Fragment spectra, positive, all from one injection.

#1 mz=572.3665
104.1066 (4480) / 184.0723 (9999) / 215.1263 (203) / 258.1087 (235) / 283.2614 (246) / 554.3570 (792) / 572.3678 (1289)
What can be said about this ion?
Lipid: LPC 22:4 (C30H54NO7P, [M+H]+). Elutes at 19.7 min.
Annotated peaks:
104.1066: C5H14NO+
184.0723: C5H15NO4P+
554.3570: C30H53NO6P+ loss of H2O
572.3678: C30H55NO7P+ (precursor)

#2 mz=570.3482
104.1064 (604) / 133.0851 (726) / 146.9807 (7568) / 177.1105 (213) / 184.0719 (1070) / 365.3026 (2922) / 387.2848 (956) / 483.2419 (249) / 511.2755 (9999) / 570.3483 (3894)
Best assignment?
Ion C28H54NNaO7P+, likely [M+Na]+ of C28H54NO7P; structure open. Likely class: Glycerophospholipids. Elutes at 19.7 min.
Annotated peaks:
104.1064: C5H14NO+
146.9807: C2H5NaO4P+
387.2848: C23H40NaO3+
511.2755: C25H45NaO7P+ loss of C3H9N
570.3483: C28H54NNaO7P+ (precursor)

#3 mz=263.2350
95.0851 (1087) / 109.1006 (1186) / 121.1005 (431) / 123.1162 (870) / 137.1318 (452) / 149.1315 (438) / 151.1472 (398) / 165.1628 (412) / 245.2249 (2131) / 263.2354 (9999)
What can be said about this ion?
Ion formula C18H31O+; adduct and structure open. Likely class: Fatty Acyls. Elutes at 19.8 min.
Annotated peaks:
95.0851: C7H11+
109.1006: C8H13+
121.1005: C9H13+
123.1162: C9H15+
137.1318: C10H17+
149.1315: C11H17+
151.1472: C11H19+
165.1628: C12H21+ loss of C6H10O
245.2249: C18H29+ loss of H2O
263.2354: C18H31O+ (precursor)

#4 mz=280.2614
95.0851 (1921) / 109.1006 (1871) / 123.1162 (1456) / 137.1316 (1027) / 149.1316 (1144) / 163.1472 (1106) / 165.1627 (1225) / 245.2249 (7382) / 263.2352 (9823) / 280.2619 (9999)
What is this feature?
Ion formula C18H34NO+; adduct and structure open. Elutes at 20.7 min.
Annotated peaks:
95.0851: C7H11+
109.1006: C8H13+
123.1162: C9H15+
137.1316: C10H17+
149.1316: C11H17+
163.1472: C12H19+
165.1627: C12H21+
245.2249: C18H29+ loss of H2O + NH3
263.2352: C18H31O+ loss of NH3
280.2619: C18H34NO+ (precursor)

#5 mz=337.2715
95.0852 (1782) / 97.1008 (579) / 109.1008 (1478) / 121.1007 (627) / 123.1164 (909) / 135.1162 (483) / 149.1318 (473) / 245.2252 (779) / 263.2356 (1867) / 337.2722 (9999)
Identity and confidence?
Ion formula C21H37O3+; adduct and structure open. Elutes at 21.1 min.
Annotated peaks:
95.0852: C7H11+
97.1008: C7H13+
109.1008: C8H13+
121.1007: C9H13+
123.1164: C9H15+
135.1162: C10H15+
149.1318: C11H17+
245.2252: C18H29+ loss of C3H8O3
263.2356: C18H31O+ loss of C3H6O2
337.2722: C21H37O3+ (precursor)

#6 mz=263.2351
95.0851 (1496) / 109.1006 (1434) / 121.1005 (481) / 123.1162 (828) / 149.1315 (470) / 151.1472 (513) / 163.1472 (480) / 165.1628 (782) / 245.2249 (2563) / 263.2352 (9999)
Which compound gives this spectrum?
Ion formula C18H31O+; adduct and structure open. Likely class: Fatty Acyls. Possibly formed in the source. Elutes at 21.2 min.
Annotated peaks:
95.0851: C7H11+
109.1006: C8H13+
121.1005: C9H13+
123.1162: C9H15+
149.1315: C11H17+
151.1472: C11H19+
163.1472: C12H19+
165.1628: C12H21+ loss of C6H10O
245.2249: C18H29+ loss of H2O
263.2352: C18H31O+ (precursor)

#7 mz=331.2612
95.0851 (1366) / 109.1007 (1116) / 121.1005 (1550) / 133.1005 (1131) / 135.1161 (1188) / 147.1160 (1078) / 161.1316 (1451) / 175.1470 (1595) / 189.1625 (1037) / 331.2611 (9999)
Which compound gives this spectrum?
Ion formula C22H35O2+; adduct and structure open. Elutes at 22.0 min.
Annotated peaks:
95.0851: C7H11+
109.1007: C8H13+
121.1005: C9H13+
133.1005: C10H13+
135.1161: C10H15+
147.1160: C11H15+
161.1316: C12H17+
175.1470: C13H19+
189.1625: C14H21+
331.2611: C22H35O2+ (precursor)

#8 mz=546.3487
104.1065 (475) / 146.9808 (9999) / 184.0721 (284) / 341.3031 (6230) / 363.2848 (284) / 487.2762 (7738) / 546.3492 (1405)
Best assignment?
[M+Na]+ of C26H54NO7P. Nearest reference: LPC 18:0; the fit is partial. Branching and the place of the chain on the backbone are not determined. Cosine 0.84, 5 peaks. Elutes at 22.5 min.
Annotated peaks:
104.1065: C5H14NO+
146.9808: C2H5NaO4P+
341.3031: C21H41O3+
487.2762: C23H45NaO7P+ loss of C3H9N
546.3492: C26H54NNaO7P+ (precursor)

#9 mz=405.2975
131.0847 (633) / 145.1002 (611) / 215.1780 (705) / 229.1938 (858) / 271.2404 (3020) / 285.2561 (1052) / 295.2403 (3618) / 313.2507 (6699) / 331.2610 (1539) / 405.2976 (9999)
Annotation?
Ion formula C25H41O4+; adduct and structure open. Elutes at 23.0 min.
Annotated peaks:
131.0847: C10H11+
145.1002: C11H13+
215.1780: C16H23+
229.1938: C17H25+
271.2404: C20H31+
285.2561: C21H33+
295.2403: C22H31+
313.2507: C22H33O+ loss of C3H8O3
331.2610: C22H35O2+ loss of C3H6O2
405.2976: C25H41O4+ (precursor)

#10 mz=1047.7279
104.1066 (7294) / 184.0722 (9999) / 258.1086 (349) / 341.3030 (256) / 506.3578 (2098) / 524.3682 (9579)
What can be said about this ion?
Ion formula C52H109N2O14P2+; adduct and structure open. Likely class: Glycerophospholipids. Elutes at 23.2 min.
Annotated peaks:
104.1066: C5H14NO+
184.0722: C5H15NO4P+

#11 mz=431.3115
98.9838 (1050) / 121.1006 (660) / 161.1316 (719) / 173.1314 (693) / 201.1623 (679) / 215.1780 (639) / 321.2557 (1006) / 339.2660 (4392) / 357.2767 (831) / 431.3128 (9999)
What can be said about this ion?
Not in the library, but it fragments like MG 18:2 offset by +76.0313 = +C6H4. That gives C27H42O4 ([M+H]+). Treat the relationship as a lead only. Elutes at 23.5 min.
Annotated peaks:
121.1006: C9H13+
161.1316: C12H17+
173.1314: C13H17+
201.1623: C15H21+
321.2557: C24H33+
339.2660: C24H35O+ loss of C3H8O3
357.2767: C24H37O2+ loss of C3H6O2
431.3128: C27H43O4+ (precursor)

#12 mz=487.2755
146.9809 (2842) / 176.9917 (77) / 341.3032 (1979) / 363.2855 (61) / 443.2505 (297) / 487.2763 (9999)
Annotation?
Ion C23H45NaO7P+, likely [M+Na]+ of C23H45O7P; structure open. Likely class: Glycerophospholipids. Elutes at 23.7 min.
Annotated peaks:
146.9809: C2H5NaO4P+
341.3032: C21H41O3+
443.2505: C21H41NaO6P+ loss of C2H4O
487.2763: C23H45NaO7P+ (precursor)
Possible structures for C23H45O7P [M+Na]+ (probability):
CCCCCCCCCCCCCCCCCC(=O)OCC(O)COP1(=O)OCCO1 (in silico), p=19%
not listed, p=81%

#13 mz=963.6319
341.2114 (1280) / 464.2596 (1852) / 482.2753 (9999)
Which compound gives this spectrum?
Ion formula C46H97N2O14P2+; adduct and structure open. Elutes at 23.8 min.
Annotated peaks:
482.2753: C22H46NO6P2+

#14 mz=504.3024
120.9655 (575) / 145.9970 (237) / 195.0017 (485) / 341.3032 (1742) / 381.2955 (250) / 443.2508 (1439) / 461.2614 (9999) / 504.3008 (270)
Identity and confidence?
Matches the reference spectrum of LPE 18:0: C23H48NO7P, ion [M+Na]+. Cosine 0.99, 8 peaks. Elutes at 23.8 min.
Annotated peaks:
145.9970: C2H6NNaO3P+
195.0017: C3H9NaO6P+
341.3032: C21H41O3+
381.2955: C21H42NaO4+
443.2508: C21H41NaO6P+ loss of C2H7NO
461.2614: C21H43NaO7P+ loss of C2H5N
504.3008: C23H48NNaO7P+ (precursor)

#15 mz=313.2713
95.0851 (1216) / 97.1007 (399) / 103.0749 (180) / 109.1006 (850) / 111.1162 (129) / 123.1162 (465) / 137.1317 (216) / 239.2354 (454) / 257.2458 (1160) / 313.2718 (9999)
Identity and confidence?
Ion formula C19H37O3+; adduct and structure open. Likely class: Glycerolipids. Elutes at 24.1 min.
Annotated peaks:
95.0851: C7H11+
97.1007: C7H13+
103.0749: C5H11O2+
109.1006: C8H13+
111.1162: C8H15+
123.1162: C9H15+
137.1317: C10H17+
239.2354: C16H31O+ loss of C3H6O2
257.2458: C16H33O2+ loss of C3H4O
313.2718: C19H37O3+ (precursor)

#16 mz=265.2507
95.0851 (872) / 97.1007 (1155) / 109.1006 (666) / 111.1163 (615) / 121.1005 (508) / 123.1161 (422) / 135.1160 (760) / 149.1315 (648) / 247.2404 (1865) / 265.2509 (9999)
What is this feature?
Ion formula C18H33O+; adduct and structure open. Likely class: Fatty Acyls. Elutes at 24.1 min.
Annotated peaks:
95.0851: C7H11+
97.1007: C7H13+
109.1006: C8H13+
111.1163: C8H15+
121.1005: C9H13+
123.1161: C9H15+
135.1160: C10H15+
149.1315: C11H17+
247.2404: C18H31+ loss of H2O
265.2509: C18H33O+ (precursor)

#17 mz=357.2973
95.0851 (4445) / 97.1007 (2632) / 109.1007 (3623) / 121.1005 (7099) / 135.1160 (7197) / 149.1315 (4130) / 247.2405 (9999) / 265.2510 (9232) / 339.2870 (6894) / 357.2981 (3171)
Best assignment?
Ion C21H41O4+, likely [M+H]+ of C21H40O4; structure open. Elutes at 24.3 min.
Annotated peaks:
95.0851: C7H11+
97.1007: C7H13+
109.1007: C8H13+
121.1005: C9H13+
135.1160: C10H15+
149.1315: C11H17+
247.2405: C18H31+
265.2510: C18H33O+ loss of C3H8O3
339.2870: C21H39O3+ loss of H2O
357.2981: C21H41O4+ (precursor)

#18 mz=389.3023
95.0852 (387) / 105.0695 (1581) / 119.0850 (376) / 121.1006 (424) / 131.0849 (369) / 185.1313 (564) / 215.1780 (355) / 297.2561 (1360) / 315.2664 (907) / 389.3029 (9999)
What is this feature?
Ion formula C25H41O3+; adduct and structure open. Elutes at 24.4 min.
Annotated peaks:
95.0852: C7H11+
105.0695: C8H9+
119.0850: C9H11+
121.1006: C9H13+
131.0849: C10H11+
185.1313: C14H17+
215.1780: C16H23+
297.2561: C22H33+ loss of C3H8O3
315.2664: C22H35O+ loss of C3H6O2
389.3029: C25H41O3+ (precursor)

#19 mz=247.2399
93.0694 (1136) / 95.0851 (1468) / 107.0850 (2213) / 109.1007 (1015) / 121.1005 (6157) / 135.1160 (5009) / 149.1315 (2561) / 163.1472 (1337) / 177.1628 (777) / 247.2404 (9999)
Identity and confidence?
Ion formula C18H31+; adduct and structure open. Elutes at 24.5 min.
Annotated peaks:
93.0694: C7H9+
95.0851: C7H11+
107.0850: C8H11+
109.1007: C8H13+
121.1005: C9H13+
135.1160: C10H15+
149.1315: C11H17+ loss of C7H14
163.1472: C12H19+ loss of C6H12
177.1628: C13H21+ loss of C5H10
247.2404: C18H31+ (precursor)

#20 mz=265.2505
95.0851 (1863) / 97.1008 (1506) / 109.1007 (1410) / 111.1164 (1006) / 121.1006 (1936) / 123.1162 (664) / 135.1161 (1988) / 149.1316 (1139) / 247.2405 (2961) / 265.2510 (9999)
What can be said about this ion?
Ion formula C18H33O+; adduct and structure open. Likely class: Fatty Acyls. Elutes at 25.3 min.
Annotated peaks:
95.0851: C7H11+
97.1008: C7H13+
109.1007: C8H13+
111.1164: C8H15+
121.1006: C9H13+
123.1162: C9H15+
135.1161: C10H15+
149.1316: C11H17+
247.2405: C18H31+ loss of H2O
265.2510: C18H33O+ (precursor)

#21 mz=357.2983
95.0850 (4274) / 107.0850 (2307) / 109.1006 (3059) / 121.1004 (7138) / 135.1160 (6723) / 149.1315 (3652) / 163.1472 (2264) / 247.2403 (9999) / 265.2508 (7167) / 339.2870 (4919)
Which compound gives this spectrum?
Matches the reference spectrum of MG 18:1: C21H40O4, ion [M+H]+. Elutes at 25.4 min.
Annotated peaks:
95.0850: C7H11+
107.0850: C8H11+
109.1006: C8H13+
121.1004: C9H13+
135.1160: C10H15+
149.1315: C11H17+
163.1472: C12H19+
247.2403: C18H31+
265.2508: C18H33O+ loss of C3H8O3
339.2870: C21H39O3+ loss of H2O

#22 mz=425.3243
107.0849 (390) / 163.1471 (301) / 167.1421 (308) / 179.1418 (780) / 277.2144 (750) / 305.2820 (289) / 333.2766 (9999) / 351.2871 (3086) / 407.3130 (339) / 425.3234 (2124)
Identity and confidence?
Ion C25H45O5+, likely [M+H]+ of C25H44O5; structure open. Likely class: Fatty Acyls. Elutes at 25.4 min.
Annotated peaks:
179.1418: C12H19O+
277.2144: C18H29O2+
333.2766: C22H37O2+ loss of C3H8O3
351.2871: C22H39O3+ loss of C3H6O2
425.3234: C25H45O5+ (precursor)
Possible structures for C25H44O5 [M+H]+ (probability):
CCCCCc1oc(CCCCCCCCCCC(=O)OCC(O)CO)c(C)c1C (in silico), p=16%
CCCCCc1oc(CCCCCCCCCCC(=O)OC(CO)CO)c(C)c1C (in silico), p=5%
not listed, p=79%

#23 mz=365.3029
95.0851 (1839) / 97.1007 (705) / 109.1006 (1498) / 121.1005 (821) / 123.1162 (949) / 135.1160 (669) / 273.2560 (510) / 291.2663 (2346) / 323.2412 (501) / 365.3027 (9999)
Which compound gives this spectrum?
Ion formula C23H41O3+; adduct and structure open. Likely class: Glycerolipids. Elutes at 25.6 min.
Annotated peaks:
95.0851: C7H11+
97.1007: C7H13+
109.1006: C8H13+
121.1005: C9H13+
123.1162: C9H15+
135.1160: C10H15+
273.2560: C20H33+ loss of C3H8O3
291.2663: C20H35O+ loss of C3H6O2
365.3027: C23H41O3+ (precursor)

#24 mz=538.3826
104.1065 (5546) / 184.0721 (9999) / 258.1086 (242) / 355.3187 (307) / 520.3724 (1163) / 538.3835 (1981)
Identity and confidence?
[M+H]+ of LPC 19:0, C27H56NO7P (rule-based lipid annotation). The spectrum gives chain length, not branching or attachment site. Elutes at 25.8 min.
Annotated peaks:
104.1065: C5H14NO+
184.0721: C5H15NO4P+
520.3724: C27H55NO6P+ loss of H2O
538.3835: C27H57NO7P+ (precursor)

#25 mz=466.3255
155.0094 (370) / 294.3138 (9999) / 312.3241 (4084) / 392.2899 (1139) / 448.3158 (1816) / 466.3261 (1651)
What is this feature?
Ion C23H49NO6P+, likely [M+H]+ of C23H48NO6P; structure open. Likely class: Glycerophospholipids. Elutes at 25.8 min.
Annotated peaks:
294.3138: C20H40N+
312.3241: C20H42NO+
392.2899: C20H43NO4P+ loss of C3H6O2
448.3158: C23H47NO5P+ loss of H2O
466.3261: C23H49NO6P+ (precursor)

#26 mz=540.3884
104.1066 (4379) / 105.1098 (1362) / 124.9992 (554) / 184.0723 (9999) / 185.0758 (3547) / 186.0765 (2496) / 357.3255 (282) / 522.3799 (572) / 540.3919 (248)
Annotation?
No confident match or formula. Elutes at 26.0 min.

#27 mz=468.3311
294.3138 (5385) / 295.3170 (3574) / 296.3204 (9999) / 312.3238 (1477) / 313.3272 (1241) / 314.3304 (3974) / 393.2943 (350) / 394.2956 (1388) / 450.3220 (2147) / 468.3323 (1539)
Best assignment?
Unassigned. Elutes at 26.1 min.

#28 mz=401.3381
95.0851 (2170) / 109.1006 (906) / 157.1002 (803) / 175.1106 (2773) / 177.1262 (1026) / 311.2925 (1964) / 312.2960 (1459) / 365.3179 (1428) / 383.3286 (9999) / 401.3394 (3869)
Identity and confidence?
Ion formula C27H45O2+; adduct and structure open. Likely class: Steroids and steroid derivatives. Elutes at 28.1 min.
Annotated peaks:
95.0851: C7H11+
109.1006: C8H13+
157.1002: C12H13+
175.1106: C12H15O+
177.1262: C12H17O+
311.2925: C20H39O2+ loss of C7H6
365.3179: C27H41+ loss of 2 H2O
383.3286: C27H43O+ loss of H2O
401.3394: C27H45O2+ (precursor)

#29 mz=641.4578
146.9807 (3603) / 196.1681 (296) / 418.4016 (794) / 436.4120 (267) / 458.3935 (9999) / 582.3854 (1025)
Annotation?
Ion C33H67N2NaO6P+, likely [M+Na]+ of C33H67N2O6P; structure open. Likely class: Sphingolipids. Elutes at 29.9 min.
Annotated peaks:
146.9807: C2H5NaO4P+
458.3935: C28H53NNaO2+
582.3854: C30H58NNaO6P+ loss of C3H9N

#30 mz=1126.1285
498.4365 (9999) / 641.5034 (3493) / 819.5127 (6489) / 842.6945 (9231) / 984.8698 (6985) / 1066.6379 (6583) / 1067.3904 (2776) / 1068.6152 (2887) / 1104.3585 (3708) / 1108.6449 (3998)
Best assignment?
No annotation. Elutes at 30.3 min.

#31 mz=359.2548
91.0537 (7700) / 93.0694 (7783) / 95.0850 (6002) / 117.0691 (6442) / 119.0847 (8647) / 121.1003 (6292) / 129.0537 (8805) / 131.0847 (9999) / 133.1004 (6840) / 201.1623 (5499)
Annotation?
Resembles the [M+H-H2O]+ spectrum of FA 20:4;O (m/z 303.2319); the precursor differs by +C3H4O. Ion formula C23H35O3+. Treat the relationship as a lead only. Elutes at 31.1 min.
Annotated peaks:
91.0537: C7H7+
93.0694: C7H9+
95.0850: C7H11+
117.0691: C9H9+
119.0847: C9H11+
121.1003: C9H13+
131.0847: C10H11+
133.1004: C10H13+
201.1623: C15H21+

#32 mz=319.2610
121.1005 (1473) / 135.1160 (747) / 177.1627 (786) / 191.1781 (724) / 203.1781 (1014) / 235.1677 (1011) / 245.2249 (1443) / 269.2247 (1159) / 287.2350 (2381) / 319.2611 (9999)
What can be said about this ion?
C21H34O2, seen as [M+H]+: FA 20:4 methyl ester. Belongs to fatty acid ester. Elutes at 31.1 min.
Annotated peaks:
121.1005: C9H13+
135.1160: C10H15+
177.1627: C13H21+
191.1781: C14H23+
203.1781: C15H23+
235.1677: C15H23O2+ loss of C6H12
245.2249: C18H29+ loss of C3H6O2
269.2247: C20H29+ loss of CH6O2
287.2350: C20H31O+ loss of CH4O
319.2611: C21H35O2+ (precursor)

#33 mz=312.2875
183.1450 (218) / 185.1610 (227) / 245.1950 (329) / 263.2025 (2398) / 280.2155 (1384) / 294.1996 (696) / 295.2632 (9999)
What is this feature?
Ion formula C19H38NO2+; adduct and structure open. Elutes at 32.5 min.
Annotated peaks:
295.2632: C19H35O2+ loss of NH3

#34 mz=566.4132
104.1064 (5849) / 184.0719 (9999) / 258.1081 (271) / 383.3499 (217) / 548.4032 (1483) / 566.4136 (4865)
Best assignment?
[M+H]+ of LPC 21:0, C29H60NO7P (rule-based lipid annotation). Elutes at 32.8 min.
Annotated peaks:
104.1064: C5H14NO+
184.0719: C5H15NO4P+
548.4032: C29H59NO6P+ loss of H2O
566.4136: C29H61NO7P+ (precursor)

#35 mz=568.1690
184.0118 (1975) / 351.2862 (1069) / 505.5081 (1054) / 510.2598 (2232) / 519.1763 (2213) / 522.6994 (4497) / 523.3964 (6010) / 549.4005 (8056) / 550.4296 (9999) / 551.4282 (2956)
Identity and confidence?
Not annotated. Elutes at 33.5 min.

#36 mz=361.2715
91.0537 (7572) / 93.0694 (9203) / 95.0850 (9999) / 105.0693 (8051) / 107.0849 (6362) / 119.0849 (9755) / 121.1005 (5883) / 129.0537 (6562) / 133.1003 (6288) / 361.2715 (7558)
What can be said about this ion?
Ion formula C23H37O3+; adduct and structure open. Elutes at 33.8 min.
Annotated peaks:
91.0537: C7H7+
93.0694: C7H9+
95.0850: C7H11+
105.0693: C8H9+
107.0849: C8H11+
119.0849: C9H11+
121.1005: C9H13+
129.0537: C6H9O3+
133.1003: C10H13+
361.2715: C23H37O3+ (precursor)

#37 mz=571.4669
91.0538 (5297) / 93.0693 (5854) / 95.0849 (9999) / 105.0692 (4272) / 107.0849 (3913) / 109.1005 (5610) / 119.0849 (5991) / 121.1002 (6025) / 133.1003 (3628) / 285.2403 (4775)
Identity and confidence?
Best ion formula, uncertain: C37H63O4+. Elutes at 34.8 min.
Annotated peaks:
91.0538: C7H7+
93.0693: C7H9+
95.0849: C7H11+
105.0692: C8H9+
107.0849: C8H11+
109.1005: C8H13+
119.0849: C9H11+
121.1002: C9H13+
133.1003: C10H13+
285.2403: C17H33O3+

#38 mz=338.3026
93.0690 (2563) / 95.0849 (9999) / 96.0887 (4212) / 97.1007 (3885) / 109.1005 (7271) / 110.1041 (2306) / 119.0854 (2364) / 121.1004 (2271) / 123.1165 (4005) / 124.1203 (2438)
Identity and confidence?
Ion formula C21H40NO2+; adduct and structure open. Elutes at 35.1 min.
Annotated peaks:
93.0690: C7H9+
95.0849: C7H11+
97.1007: C7H13+
109.1005: C8H13+
119.0854: C9H11+
121.1004: C9H13+
123.1165: C9H15+

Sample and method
Organism or sample type: Mus musculus
Preparation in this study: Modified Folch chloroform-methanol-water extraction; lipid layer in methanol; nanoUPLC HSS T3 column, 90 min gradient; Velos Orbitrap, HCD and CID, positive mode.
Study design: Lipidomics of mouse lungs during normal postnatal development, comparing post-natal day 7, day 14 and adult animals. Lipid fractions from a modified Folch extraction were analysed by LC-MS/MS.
Run details: method: LC-MS/MS lipidomics, HSS T3 column, Velos Orbitrap, positive mode; strain: C57BL/6J; material: lung
Dataset: Lipidomics reveals dramatic lipid compositional changes in the maturing postnatal lung
